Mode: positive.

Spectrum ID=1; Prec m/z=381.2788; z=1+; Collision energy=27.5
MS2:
67.0551;20 [C5H7+]
79.0549;22 [C6H7+]
81.0705;54 [C6H9+]
91.0549;25 [C7H7+]
93.0704;32 [C7H9+]
95.0861;48 [C7H11+]
105.0703;66 [C8H9+]
107.0859;43 [C8H11+]
109.0653;14 [C7H9O+]
109.1015;31 [C8H13+]
119.0858;71 [C9H11+]
121.1015;25 [C9H13+]
123.1171;20 [C9H15+]
131.0858;26 [C10H11+]
133.1014;35 [C10H13+]
135.1169;21 [C10H15+]
145.1013;29 [C11H13+]
147.1168;26 [C11H15+]
157.1012;20 [C12H13+]
159.1169;26 [C12H15+]
161.1326;39 [C12H17+]
173.1323;19 [C13H17+]
175.1483;20 [C13H19+]
187.1483;15 [C14H19+]
189.1638;16 [C14H21+]
201.1641;19 [C15H21+]
363.2683;33 [C26H35O+ (loss of H2O)]
381.2778;100 [precursor]
$$$$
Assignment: Ion formula C26H37O2+; adduct and structure open.

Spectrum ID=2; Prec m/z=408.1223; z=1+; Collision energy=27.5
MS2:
58.9958;6 [C2H3S+]
86.0065;5 [C3H4NS+]
86.9905;3
88.0221;2
116.0168;5 [C4H6NOS+]
120.0446;7 [C7H6NO+]
121.0286;4
128.0345;3
134.0600;2
136.0391;4 [C7H6NO2+]
148.0393;2
152.0164;24 [C7H6NOS+]
159.0224;4
160.0064;7 [C5H6NO3S+]
163.0502;8 [C8H7N2O2+]
177.9959;6
178.0321;7 [C9H8NOS+]
187.0173;2
203.0273;8 [C10H7N2OS+]
204.0351;9
221.0379;31 [C10H9N2O2S+]
247.0709;4
278.0590;7 [C12H12N3O3S+]
324.0647;100 [C13H14N3O5S+ (loss of C5H8O)]
325.0681;3
408.1219;13 [precursor]
$$$$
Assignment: C18H22N3O6S+; most likely C18H21N3O6S as [M+H]+. No structure assigned.

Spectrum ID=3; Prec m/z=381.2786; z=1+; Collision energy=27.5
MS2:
67.0551;16 [C5H7+]
79.0549;19 [C6H7+]
81.0706;53 [C6H9+]
91.0548;24 [C7H7+]
93.0704;27 [C7H9+]
95.0861;33 [C7H11+]
105.0703;33 [C8H9+]
107.0860;36 [C8H11+]
109.0651;17 [C7H9O+]
109.1016;27 [C8H13+]
117.0702;12 [C9H9+]
119.0858;51 [C9H11+]
121.1015;27 [C9H13+]
123.1172;22 [C9H15+]
131.0858;18 [C10H11+]
133.1013;29 [C10H13+]
135.1169;13 [C10H15+]
143.0854;13 [C11H11+]
145.1012;25 [C11H13+]
147.1169;19 [C11H15+]
157.1015;12 [C12H13+]
159.1168;20 [C12H15+]
161.1328;13 [C12H17+]
171.1167;14 [C13H15+]
173.1326;18 [C13H17+]
187.1481;13 [C14H19+]
363.2676;31
381.2789;100 [precursor]
$$$$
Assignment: Ion formula C26H37O2+; adduct and structure open.

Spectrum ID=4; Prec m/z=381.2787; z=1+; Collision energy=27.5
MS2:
67.0551;14 [C5H7+]
69.0707;13 [C5H9+]
79.0549;15 [C6H7+]
81.0705;27 [C6H9+]
91.0548;22 [C7H7+]
93.0705;29 [C7H9+]
95.0861;36 [C7H11+]
105.0703;30 [C8H9+]
107.0860;33 [C8H11+]
109.1015;25 [C8H13+]
119.0858;44 [C9H11+]
121.1015;24 [C9H13+]
123.1171;18 [C9H15+]
131.0855;25 [C10H11+]
133.1015;27 [C10H13+]
135.1169;13 [C10H15+]
145.1013;30 [C11H13+]
147.1168;20 [C11H15+]
157.1015;15 [C12H13+]
159.1171;21 [C12H15+]
161.0958;13 [C11H13O+]
171.1172;13 [C13H15+]
173.1329;14 [C13H17+]
185.1328;12 [C14H17+]
187.1485;12 [C14H19+]
337.2534;15 [C24H33O+ (loss of C2H4O)]
363.2686;35 [C26H35O+ (loss of H2O)]
381.2785;100 [precursor]
$$$$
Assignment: Ion formula C26H37O2+; adduct and structure open.

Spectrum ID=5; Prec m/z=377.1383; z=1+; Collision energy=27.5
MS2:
67.0550;8 [C5H7+]
81.0342;16 [C5H5O+]
95.0133;21 [C5H3O2+]
95.0497;25 [C6H7O+]
128.0623;8
143.0856;11 [C11H11+]
161.0597;9 [C10H9O2+]
171.0805;100 [C12H11O+]
183.0806;8 [C13H11O+]
195.0807;12 [C14H11O+]
208.0882;11 [C15H12O+•]
209.0962;10 [C15H13O+]
221.0962;8 [C16H13O+]
223.1118;9 [C16H15O+]
235.1116;12 [C17H15O+]
245.0962;8 [C18H13O+]
251.1070;9 [C17H15O2+]
263.1070;11 [C18H15O2+]
270.1037;8
285.1274;7 [C21H17O+ (loss of C2H4O4)]
298.0988;12 [C21H14O2+•]
303.1377;11 [C21H19O2+ (loss of C2H2O3)]
313.1222;16 [C22H17O2+ (loss of CH2O2 + H2O)]
315.1378;10 [C22H19O2+ (loss of CH2O3)]
331.1327;24 [C22H19O3+ (loss of CH2O2)]
341.1175;11 [C23H17O3+ (loss of 2 H2O)]
359.1277;36 [C23H19O4+ (loss of H2O)]
377.1378;21 [precursor]
$$$$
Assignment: Ion formula C23H21O5+; adduct and structure open.

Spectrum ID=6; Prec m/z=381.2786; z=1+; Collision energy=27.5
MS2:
67.0551;15 [C5H7+]
79.0551;14 [C6H7+]
81.0705;44 [C6H9+]
91.0548;21 [C7H7+]
93.0705;25 [C7H9+]
95.0860;42 [C7H11+]
105.0703;31 [C8H9+]
107.0859;30 [C8H11+]
109.1016;26 [C8H13+]
119.0858;40 [C9H11+]
121.1015;30 [C9H13+]
123.1169;14 [C9H15+]
131.0857;20 [C10H11+]
133.1013;31 [C10H13+]
135.1169;19 [C10H15+]
143.0855;12 [C11H11+]
145.1013;18 [C11H13+]
147.1168;18 [C11H15+]
157.1017;13 [C12H13+]
159.1168;18 [C12H15+]
161.1323;12 [C12H17+]
173.1326;14 [C13H17+]
175.1483;13 [C13H19+]
187.1483;15 [C14H19+]
189.1635;15 [C14H21+]
201.1640;16 [C15H21+]
363.2674;26
381.2790;100 [precursor]
$$$$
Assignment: Ion formula C26H37O2+; adduct and structure open.

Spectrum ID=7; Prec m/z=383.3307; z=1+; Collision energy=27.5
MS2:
55.0551;5 [C4H7+]
67.0550;10 [C5H7+]
69.0706;7 [C5H9+]
79.0550;8 [C6H7+]
81.0705;29 [C6H9+]
91.0548;12 [C7H7+]
93.0704;21 [C7H9+]
95.0861;26 [C7H11+]
105.0703;100 [C8H9+]
107.0859;23 [C8H11+]
109.1016;13 [C8H13+]
119.0858;53 [C9H11+]
121.1014;14 [C9H13+]
123.1171;5 [C9H15+]
133.1013;17 [C10H13+]
135.1169;16 [C10H15+]
145.1013;5 [C11H13+]
147.1169;14 [C11H15+]
149.1327;8 [C11H17+]
159.1168;9 [C12H15+]
161.1326;84 [C12H17+]
163.1483;10 [C12H19+]
175.1483;20 [C13H19+]
189.1640;5 [C14H21+]
191.1796;13 [C14H23+]
203.1795;5 [C15H23+]
365.3220;6
383.3318;28 [precursor]
$$$$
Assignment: Ion formula C27H43O+; adduct and structure open.

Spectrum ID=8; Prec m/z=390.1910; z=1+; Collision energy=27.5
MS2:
55.0551;5 [C4H7+]
58.0660;12 [C3H8N+]
59.0500;6 [C3H7O+]
84.0814;3 [C5H10N+]
85.0654;3 [C5H9O+]
147.0440;5 [C9H7O2+]
159.0441;7 [C10H7O2+]
175.0391;48 [C10H7O3+]
177.0548;12 [C10H9O3+]
187.0390;23 [C11H7O3+]
189.0547;11 [C11H9O3+]
199.0388;7 [C12H7O3+]
201.0548;4 [C12H9O3+]
213.0548;5 [C13H9O3+]
227.0707;4 [C14H11O3+]
229.0860;13 [C14H13O3+]
231.1017;13 [C14H15O3+]
241.0861;10 [C15H13O3+]
243.1015;13 [C15H15O3+]
245.0807;10 [C14H13O4+]
247.0967;8 [C14H15O4+]
259.0963;5 [C15H15O4+]
275.0913;5 [C15H15O5+]
313.1433;13 [C19H21O4+ (loss of C2H7NO2)]
330.1697;10 [C19H24NO4+ (loss of C2H4O2)]
331.1537;17 [C19H23O5+ (loss of C2H5NO)]
348.1804;24 [C19H26NO5+ (loss of C2H2O)]
390.1910;100 [precursor]
$$$$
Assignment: Ion formula C21H28NO6+; adduct and structure open.

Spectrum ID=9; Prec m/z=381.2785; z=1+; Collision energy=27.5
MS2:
67.0551;19 [C5H7+]
69.0707;14 [C5H9+]
79.0548;22 [C6H7+]
81.0706;36 [C6H9+]
91.0548;30 [C7H7+]
93.0704;36 [C7H9+]
95.0861;41 [C7H11+]
105.0704;40 [C8H9+]
107.0859;38 [C8H11+]
109.1016;28 [C8H13+]
117.0702;14 [C9H9+]
119.0857;51 [C9H11+]
121.1014;35 [C9H13+]
123.1170;23 [C9H15+]
131.0854;30 [C10H11+]
133.1012;35 [C10H13+]
143.0857;16 [C11H11+]
145.1010;27 [C11H13+]
147.1169;22 [C11H15+]
157.1012;17 [C12H13+]
159.1170;25 [C12H15+]
161.0963;14 [C11H13O+]
171.1170;14 [C13H15+]
173.1326;21 [C13H17+]
175.1483;15 [C13H19+]
337.2521;13 [C24H33O+ (loss of C2H4O)]
363.2680;35 [C26H35O+ (loss of H2O)]
381.2784;100 [precursor]
$$$$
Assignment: Ion formula C26H37O2+; adduct and structure open.

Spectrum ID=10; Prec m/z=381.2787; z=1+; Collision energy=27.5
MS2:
67.0550;14 [C5H7+]
69.0707;13 [C5H9+]
79.0549;14 [C6H7+]
81.0706;29 [C6H9+]
91.0549;23 [C7H7+]
93.0704;24 [C7H9+]
95.0862;28 [C7H11+]
105.0704;31 [C8H9+]
107.0859;31 [C8H11+]
109.1015;22 [C8H13+]
117.0702;14 [C9H9+]
119.0859;35 [C9H11+]
121.1014;22 [C9H13+]
123.1172;28 [C9H15+]
131.0856;24 [C10H11+]
133.1012;28 [C10H13+]
135.1167;13 [C10H15+]
143.0857;13 [C11H11+]
145.1013;24 [C11H13+]
147.1169;21 [C11H15+]
157.1013;15 [C12H13+]
159.1167;14 [C12H15+]
161.0964;11 [C11H13O+]
173.1326;20 [C13H17+]
175.1478;12 [C13H19+]
337.2527;21 [C24H33O+ (loss of C2H4O)]
363.2682;38 [C26H35O+ (loss of H2O)]
381.2787;100 [precursor]
$$$$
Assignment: Ion formula C26H37O2+; adduct and structure open.

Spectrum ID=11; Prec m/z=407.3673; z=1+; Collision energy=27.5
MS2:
67.0551;21 [C5H7+]
69.0707;43 [C5H9+]
79.0550;12 [C6H7+]
81.0706;84 [C6H9+]
83.0863;18 [C6H11+]
93.0704;25 [C7H9+]
95.0861;62 [C7H11+]
105.0703;21 [C8H9+]
107.0859;34 [C8H11+]
109.1016;46 [C8H13+]
119.0858;35 [C9H11+]
121.1014;31 [C9H13+]
123.1170;27 [C9H15+]
133.1012;23 [C10H13+]
135.1168;27 [C10H15+]
137.1326;16 [C10H17+]
145.1012;20 [C11H13+]
147.1169;26 [C11H15+]
149.1327;15 [C11H17+]
157.1011;13 [C12H13+]
159.1171;23 [C12H15+]
161.1325;17 [C12H17+]
173.1325;19 [C13H17+]
175.1489;14 [C13H19+]
189.1642;12 [C14H21+]
201.1638;13 [C15H21+]
215.1793;13 [C16H23+]
407.3677;100 [precursor]
$$$$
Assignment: Ion formula C30H47+; adduct and structure open.

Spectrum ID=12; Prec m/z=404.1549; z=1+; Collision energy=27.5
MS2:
69.0343;6 [C4H5O+]
70.0659;4 [C4H8N+]
81.0341;6 [C5H5O+]
85.0290;11 [C4H5O2+]
86.0970;4
91.0547;5 [C7H7+]
97.0290;4 [C5H5O2+]
105.0704;4
109.0287;4
110.0604;6 [C6H8NO+]
110.0968;4 [C7H12N+]
119.0493;5 [C8H7O+]
119.0857;3
126.0915;9 [C7H12NO+]
127.0393;5 [C6H7O3+]
137.0233;4
138.0914;22 [C8H12NO+]
147.0442;4 [C9H7O2+]
156.1021;100 [C8H14NO2+]
171.1172;4 [C13H15+]
175.0392;7 [C10H7O3+]
189.1276;4
207.0654;15 [C11H11O4+]
207.1379;13 [C13H19O2+]
225.0756;5 [C11H13O5+]
242.1175;5 [C15H16NO2+]
242.1763;3
404.1553;7 [precursor]
$$$$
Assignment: Ion formula C17H26NO10+; adduct and structure open.

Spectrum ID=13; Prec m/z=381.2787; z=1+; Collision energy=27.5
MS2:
67.0551;19 [C5H7+]
69.0706;13 [C5H9+]
79.0549;24 [C6H7+]
81.0706;55 [C6H9+]
91.0548;30 [C7H7+]
93.0705;30 [C7H9+]
95.0861;45 [C7H11+]
105.0703;42 [C8H9+]
107.0859;37 [C8H11+]
109.0651;19 [C7H9O+]
109.1016;31 [C8H13+]
117.0702;14 [C9H9+]
119.0858;69 [C9H11+]
121.1015;29 [C9H13+]
123.1171;25 [C9H15+]
131.0855;24 [C10H11+]
133.1013;36 [C10H13+]
135.1169;14 [C10H15+]
145.1014;30 [C11H13+]
147.1169;24 [C11H15+]
149.0959;14 [C10H13O+]
159.1170;25 [C12H15+]
161.1324;27 [C12H17+]
173.1328;17 [C13H17+]
175.1482;14 [C13H19+]
201.1636;14 [C15H21+]
363.2680;32 [C26H35O+ (loss of H2O)]
381.2785;100 [precursor]
$$$$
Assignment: Ion formula C26H37O2+; adduct and structure open.

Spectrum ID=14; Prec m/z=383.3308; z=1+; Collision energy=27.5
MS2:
55.0551;4 [C4H7+]
57.0707;11 [C4H9+]
67.0551;19 [C5H7+]
69.0707;10 [C5H9+]
79.0549;7 [C6H7+]
81.0706;73 [C6H9+]
93.0705;11 [C7H9+]
95.0861;100 [C7H11+]
105.0706;8 [C8H9+]
107.0860;12 [C8H11+]
109.1015;25 [C8H13+]
119.0857;8 [C9H11+]
121.1016;9 [C9H13+]
123.1171;22 [C9H15+]
133.1014;7 [C10H13+]
135.1172;8 [C10H15+]
137.1326;89 [C10H17+]
145.1012;6 [C11H13+]
147.1172;4 [C11H15+]
149.1327;7 [C11H17+]
151.1485;6 [C11H19+]
159.1169;5 [C12H15+]
179.1796;5 [C13H23+]
215.1799;9 [C16H23+]
233.1901;7 [C16H25O+]
245.1906;5 [C17H25O+]
365.3207;5 [C27H41+ (loss of H2O)]
383.3306;24 [precursor]
$$$$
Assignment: Ion formula C27H43O+; adduct and structure open.

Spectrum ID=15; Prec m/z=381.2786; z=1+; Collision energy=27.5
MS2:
67.0551;13 [C5H7+]
69.0707;12 [C5H9+]
79.0550;13 [C6H7+]
81.0706;32 [C6H9+]
91.0548;20 [C7H7+]
93.0705;23 [C7H9+]
95.0861;34 [C7H11+]
105.0703;30 [C8H9+]
107.0860;28 [C8H11+]
109.1017;22 [C8H13+]
117.0699;10 [C9H9+]
119.0859;33 [C9H11+]
121.1015;23 [C9H13+]
123.1171;22 [C9H15+]
131.0857;22 [C10H11+]
133.1014;27 [C10H13+]
135.1171;11 [C10H15+]
145.1012;23 [C11H13+]
147.1169;19 [C11H15+]
157.1012;11 [C12H13+]
159.1169;16 [C12H15+]
161.0962;11 [C11H13O+]
171.1169;12 [C13H15+]
173.1328;16 [C13H17+]
201.1642;12 [C15H21+]
337.2521;19 [C24H33O+ (loss of C2H4O)]
363.2680;36 [C26H35O+ (loss of H2O)]
381.2787;100 [precursor]
$$$$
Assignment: Ion formula C26H37O2+; adduct and structure open.

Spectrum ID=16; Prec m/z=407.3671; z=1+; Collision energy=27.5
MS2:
67.0551;29 [C5H7+]
69.0707;26 [C5H9+]
81.0706;75 [C6H9+]
83.0863;19 [C6H11+]
93.0704;23 [C7H9+]
95.0861;100 [C7H11+]
105.0704;27 [C8H9+]
107.0860;59 [C8H11+]
109.1015;82 [C8H13+]
113.0001;74
119.0858;45 [C9H11+]
121.1014;40 [C9H13+]
123.1171;69 [C9H15+]
131.0857;20 [C10H11+]
133.1014;29 [C10H13+]
135.1169;22 [C10H15+]
137.1326;36 [C10H17+]
145.1013;29 [C11H13+]
147.1169;23 [C11H15+]
149.1325;19 [C11H17+]
159.1167;22 [C12H15+]
161.1328;29 [C12H17+]
169.0261;82
185.1325;18 [C14H17+]
187.1482;26 [C14H19+]
215.1797;26 [C16H23+]
273.2572;21 [C20H33+]
407.3689;90 [precursor]
$$$$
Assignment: Ion formula C30H47+; adduct and structure open.

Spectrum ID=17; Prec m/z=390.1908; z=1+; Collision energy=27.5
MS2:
55.0549;6 [C4H7+]
58.0658;8 [C3H8N+]
67.0551;11 [C5H7+]
69.0708;12 [C5H9+]
84.0816;11 [C5H10N+]
85.0653;10 [C5H9O+]
147.0439;8 [C9H7O2+]
159.0440;7 [C10H7O2+]
175.0390;100 [C10H7O3+]
177.0550;12 [C10H9O3+]
187.0388;30 [C11H7O3+]
189.0543;11 [C11H9O3+]
199.0386;5 [C12H7O3+]
201.0545;5 [C12H9O3+]
203.0334;5 [C11H7O4+]
203.0699;7 [C12H11O3+]
226.0621;7
229.0863;19 [C14H13O3+]
231.1017;9 [C14H15O3+]
241.0860;19 [C15H13O3+]
243.1021;16 [C15H15O3+]
247.0967;48 [C14H15O4+]
259.0959;7 [C15H15O4+]
313.1429;18 [C19H21O4+ (loss of C2H7NO2)]
331.1537;13 [C19H23O5+ (loss of C2H5NO)]
354.1694;9 [C21H24NO4+ (loss of 2 H2O)]
372.1805;60 [C21H26NO5+ (loss of H2O)]
390.1910;8 [precursor]
$$$$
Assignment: Ion formula C21H28NO6+; adduct and structure open.

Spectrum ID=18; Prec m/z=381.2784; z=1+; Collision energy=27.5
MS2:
67.0550;16 [C5H7+]
69.0707;13 [C5H9+]
79.0549;12 [C6H7+]
81.0705;28 [C6H9+]
91.0548;24 [C7H7+]
93.0704;30 [C7H9+]
95.0861;37 [C7H11+]
105.0702;33 [C8H9+]
107.0860;28 [C8H11+]
109.1016;22 [C8H13+]
119.0858;40 [C9H11+]
121.1014;26 [C9H13+]
123.1171;21 [C9H15+]
131.0856;23 [C10H11+]
133.1012;31 [C10H13+]
143.0857;12 [C11H11+]
145.1012;26 [C11H13+]
147.1170;21 [C11H15+]
157.1013;15 [C12H13+]
159.1169;19 [C12H15+]
161.0962;15 [C11H13O+]
171.1170;16 [C13H15+]
173.1331;18 [C13H17+]
175.1482;13 [C13H19+]
319.2415;14 [C24H31+ (loss of C2H6O2)]
337.2526;15 [C24H33O+ (loss of C2H4O)]
363.2677;41 [C26H35O+ (loss of H2O)]
381.2785;100 [precursor]
$$$$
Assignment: Ion formula C26H37O2+; adduct and structure open.

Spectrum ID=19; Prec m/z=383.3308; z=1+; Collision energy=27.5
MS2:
55.0552;5 [C4H7+]
67.0551;10 [C5H7+]
69.0707;7 [C5H9+]
79.0549;7 [C6H7+]
81.0706;27 [C6H9+]
91.0548;11 [C7H7+]
93.0704;22 [C7H9+]
95.0861;25 [C7H11+]
105.0703;100 [C8H9+]
107.0860;22 [C8H11+]
109.1015;12 [C8H13+]
119.0858;56 [C9H11+]
121.1014;11 [C9H13+]
123.1171;6 [C9H15+]
133.1013;17 [C10H13+]
135.1169;16 [C10H15+]
145.1012;4 [C11H13+]
147.1169;14 [C11H15+]
149.1324;7 [C11H17+]
159.1170;7 [C12H15+]
161.1326;86 [C12H17+]
163.1485;12 [C12H19+]
175.1482;22 [C13H19+]
189.1634;5 [C14H21+]
191.1795;14 [C14H23+]
203.1788;5 [C15H23+]
365.3205;8 [C27H41+ (loss of H2O)]
383.3310;24 [precursor]
$$$$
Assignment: Ion formula C27H43O+; adduct and structure open.

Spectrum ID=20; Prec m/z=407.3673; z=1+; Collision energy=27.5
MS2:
57.0706;11 [C4H9+]
67.0551;24 [C5H7+]
69.0708;23 [C5H9+]
81.0706;66 [C6H9+]
83.0862;11 [C6H11+]
91.0548;17 [C7H7+]
93.0704;28 [C7H9+]
95.0861;100 [C7H11+]
105.0702;24 [C8H9+]
107.0860;35 [C8H11+]
109.1016;47 [C8H13+]
119.0859;44 [C9H11+]
121.1015;31 [C9H13+]
123.1170;26 [C9H15+]
131.0856;16 [C10H11+]
133.1014;41 [C10H13+]
135.1171;24 [C10H15+]
137.1325;38 [C10H17+]
145.1008;22 [C11H13+]
147.1168;16 [C11H15+]
149.1328;12 [C11H17+]
159.1169;33 [C12H15+]
161.1331;18 [C12H17+]
185.1326;13 [C14H17+]
187.1487;23 [C14H19+]
201.1639;11 [C15H21+]
227.1793;21 [C17H23+]
407.3680;64 [precursor]
$$$$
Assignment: Ion formula C30H47+; adduct and structure open.

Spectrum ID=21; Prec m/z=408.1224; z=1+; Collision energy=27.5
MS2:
57.0708;6 [C4H9+]
58.9959;5 [C2H3S+]
59.0500;12 [C3H7O+]
85.0655;7 [C5H9O+]
86.0066;3 [C3H4NS+]
86.9904;2 [C3H3OS+]
88.0222;3 [C3H6NS+]
116.0169;4 [C4H6NOS+]
120.0445;5 [C7H6NO+]
121.0287;2 [C7H5O2+]
136.0392;2 [C7H6NO2+]
147.0553;2 [C8H7N2O+]
152.0165;13 [C7H6NOS+]
159.0223;3
160.0063;6 [C5H6NO3S+]
163.0504;5 [C8H7N2O2+]
177.9960;3
178.0327;4 [C9H8NOS+]
203.0271;7 [C10H7N2OS+]
204.0355;5 [C10H8N2OS+•]
219.0221;4 [C10H7N2O2S+]
221.0380;19
247.0711;2 [C12H11N2O4+]
278.0600;3 [C12H12N3O3S+]
305.0953;5 [C15H17N2O3S+]
324.0647;11 [C13H14N3O5S+ (loss of C5H8O)]
362.1157;2
408.1223;100 [precursor]
$$$$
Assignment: C18H22N3O6S+; most likely C18H21N3O6S as [M+H]+. No structure assigned. Class: Carboxylic acids and derivatives.

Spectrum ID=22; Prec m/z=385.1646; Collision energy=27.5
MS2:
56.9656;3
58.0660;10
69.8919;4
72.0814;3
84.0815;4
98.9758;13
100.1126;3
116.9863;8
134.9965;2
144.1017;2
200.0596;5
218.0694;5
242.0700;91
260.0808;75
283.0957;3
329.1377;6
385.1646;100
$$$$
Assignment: Not annotated.

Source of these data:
Source given for the study: Citrus trifoliata
MS platform: Q Exactive
Study: Reference metabolome of Citrus trifoliata, several tissues, redundant spectra removed
